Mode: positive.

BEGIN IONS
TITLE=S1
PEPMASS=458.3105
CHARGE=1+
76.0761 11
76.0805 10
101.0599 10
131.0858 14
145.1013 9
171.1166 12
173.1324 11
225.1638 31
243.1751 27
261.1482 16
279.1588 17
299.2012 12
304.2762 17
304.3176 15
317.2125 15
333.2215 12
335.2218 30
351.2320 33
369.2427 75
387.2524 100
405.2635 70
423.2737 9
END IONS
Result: Ion C24H44NO7+, likely [M+NH4]+ of C24H40O7; structure open. (p = 0.95). Retention time: 6.0 min.
Assigned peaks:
  423.2737 C24H39O6+
  405.2635 C24H37O5+
  387.2524 C24H35O4+
  369.2427 C24H33O3+
  304.2762 C21H36O+•
  243.1751 C17H23O+
  225.1638 C17H21+
  173.1324 C13H17+
  171.1166 C13H15+
  145.1013 C11H13+
  131.0858 C10H11+
  101.0599 C5H9O2+

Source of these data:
Organism: Mus musculus
Instrument: Q Exactive
Health: healthy
Material: feces
Extract: methanol-water (4:1)
Method: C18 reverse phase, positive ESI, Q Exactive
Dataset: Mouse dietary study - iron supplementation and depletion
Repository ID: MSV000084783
